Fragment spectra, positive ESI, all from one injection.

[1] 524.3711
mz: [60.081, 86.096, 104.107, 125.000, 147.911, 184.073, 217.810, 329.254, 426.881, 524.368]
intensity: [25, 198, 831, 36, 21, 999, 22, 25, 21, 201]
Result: lysophosphatidylcholine; LPC 18:0; C26H54NO7P; [M+H]+. tR 424 s.
Fragment ions: m/z 524.368 precursor | m/z 184.073 C5H15NO4P+ | m/z 104.107 C5H14NO+ | m/z 86.096 C5H12N+

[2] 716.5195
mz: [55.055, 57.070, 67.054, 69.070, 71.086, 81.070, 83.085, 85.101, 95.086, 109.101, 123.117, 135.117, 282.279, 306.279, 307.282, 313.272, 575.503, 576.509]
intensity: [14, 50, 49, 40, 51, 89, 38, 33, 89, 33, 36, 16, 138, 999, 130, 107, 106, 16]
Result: Lipid PE 34:2 (C39H74NO8P, [M+H]+); chains and positions are not fixed. Estimated probability 0.93. tR 410 s.
Fragment ions: m/z 575.503 C37H67O4+ | m/z 313.272 C19H37O3+ | m/z 306.279 C20H36NO+ | m/z 282.279 C18H36NO+ | m/z 95.086 C7H11+ | m/z 81.070 C6H9+ | m/z 71.086 C5H11+ | m/z 69.070 C5H9+ | m/z 67.054 C5H7+ | m/z 57.070 C4H9+

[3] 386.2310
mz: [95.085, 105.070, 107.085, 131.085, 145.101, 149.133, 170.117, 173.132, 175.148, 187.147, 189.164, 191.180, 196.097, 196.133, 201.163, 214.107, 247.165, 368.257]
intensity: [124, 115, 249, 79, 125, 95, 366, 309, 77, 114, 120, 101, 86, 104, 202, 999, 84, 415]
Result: Likely formula C23H31NO4 ([M+H]+, ion C23H32NO4+). Estimated probability 0.91. tR 425 s.
Fragment ions: m/z 214.107 C10H16NO4+ | m/z 201.163 C15H21+ | m/z 196.133 C11H18NO2+ | m/z 196.097 C10H14NO3+ | m/z 191.180 C14H23+ | m/z 189.164 C14H21+ | m/z 187.147 C14H19+ | m/z 175.148 C13H19+ | m/z 173.132 C13H17+ | m/z 170.117 C9H16NO2+ | m/z 149.133 C11H17+ | m/z 145.101 C11H13+ | m/z 131.085 C10H11+ | m/z 107.085 C8H11+ | m/z 105.070 C8H9+ | m/z 95.085 C7H11+

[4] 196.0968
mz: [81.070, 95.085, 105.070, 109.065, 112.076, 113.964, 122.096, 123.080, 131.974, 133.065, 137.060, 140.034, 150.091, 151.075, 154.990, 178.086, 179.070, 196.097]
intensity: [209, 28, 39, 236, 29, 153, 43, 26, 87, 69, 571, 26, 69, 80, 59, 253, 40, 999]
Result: The ion is C10H14NO3+. Estimated probability 0.99. tR 411 s.
Fragment ions: m/z 196.097 precursor | m/z 179.070 C10H11O3+ | m/z 178.086 C10H12NO2+ | m/z 151.075 C9H11O2+ | m/z 150.091 C9H12NO+ | m/z 140.034 C6H6NO3+ | m/z 137.060 C8H9O2+ | m/z 133.065 C9H9O+ | m/z 123.080 C8H11O+ | m/z 122.096 C8H12N+ | m/z 112.076 C6H10NO+ | m/z 109.065 C7H9O+ | m/z 105.070 C8H9+ | m/z 95.085 C7H11+ | m/z 81.070 C6H9+

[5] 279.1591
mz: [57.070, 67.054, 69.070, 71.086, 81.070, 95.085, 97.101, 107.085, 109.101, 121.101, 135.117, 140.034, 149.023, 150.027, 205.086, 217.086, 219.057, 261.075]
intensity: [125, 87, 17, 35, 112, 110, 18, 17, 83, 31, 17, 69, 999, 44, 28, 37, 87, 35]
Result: Tentative: Dibutyl phthalate (C16H22O4, [M+H]+), CCCCOC(=O)c1ccccc1C(=O)OCCCC, or a close isomer. Could also be Diisobutyl phthalate (CC(C)COC(=O)c1ccccc1C(=O)OCC(C)C). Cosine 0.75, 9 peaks. tR 418 s.
Fragment ions: m/z 149.023 C8H5O3+ | m/z 135.117 C10H15+ | m/z 121.101 C9H13+ | m/z 109.101 C8H13+ | m/z 95.085 C7H11+ | m/z 81.070 C6H9+ | m/z 69.070 C5H9+ | m/z 67.054 C5H7+ | m/z 57.070 C4H9+

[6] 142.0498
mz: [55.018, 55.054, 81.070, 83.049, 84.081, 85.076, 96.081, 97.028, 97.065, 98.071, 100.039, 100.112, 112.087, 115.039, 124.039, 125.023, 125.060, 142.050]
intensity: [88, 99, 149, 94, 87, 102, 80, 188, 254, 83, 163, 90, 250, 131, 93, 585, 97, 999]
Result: The ion is C6H8NO3+. Estimated probability 0.92. tR 423 s.
Fragment ions: m/z 142.050 precursor | m/z 125.023 C6H5O3+ | m/z 124.039 C6H6NO2+ | m/z 115.039 C5H7O3+ | m/z 100.039 C4H6NO2+ | m/z 97.028 C5H5O2+ | m/z 83.049 C5H7O+ | m/z 55.054 C4H7+ | m/z 55.018 C3H3O+

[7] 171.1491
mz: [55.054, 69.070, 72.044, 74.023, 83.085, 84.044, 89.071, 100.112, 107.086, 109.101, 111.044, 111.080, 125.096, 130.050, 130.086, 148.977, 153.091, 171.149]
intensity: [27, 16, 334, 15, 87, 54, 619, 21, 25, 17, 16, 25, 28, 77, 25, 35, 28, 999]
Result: Likely formula C9H18N2O ([M+H]+, ion C9H19N2O+). Estimated probability 0.94. tR 419 s.
Fragment ions: m/z 171.149 precursor | m/z 125.096 C8H13O+ | m/z 107.086 C8H11+ | m/z 89.071 C3H9N2O+ | m/z 84.044 C4H6NO+ | m/z 83.085 C6H11+ | m/z 72.044 C3H6NO+ | m/z 55.054 C4H7+
Ranked candidates for C9H18N2O [M+H]+: 3-Cyclohexyl-1,1-dimethylurea, CN(C)C(=O)NC1CCCCC1: 0.14 | none of these: 0.86

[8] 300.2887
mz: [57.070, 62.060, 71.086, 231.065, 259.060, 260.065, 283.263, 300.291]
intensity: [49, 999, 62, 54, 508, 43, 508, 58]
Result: Fragments are those of a N-acylethanolamine. Mass fits NAE 16:0, C18H37NO2, as [M+H]+. tR 410 s.
Fragment ions: m/z 300.291 precursor | m/z 283.263 C18H35O2+ | m/z 71.086 C5H11+ | m/z 62.060 C2H8NO+ | m/z 57.070 C4H9+

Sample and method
MS platform: Q Exactive
Study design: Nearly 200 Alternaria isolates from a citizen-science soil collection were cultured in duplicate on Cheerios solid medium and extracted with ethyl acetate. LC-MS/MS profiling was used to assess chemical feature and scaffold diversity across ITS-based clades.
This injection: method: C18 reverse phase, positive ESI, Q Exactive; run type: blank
Study: Chemical and Genetic Fungal Diversity
Keywords: LCMS, ALTERNARIA
MassIVE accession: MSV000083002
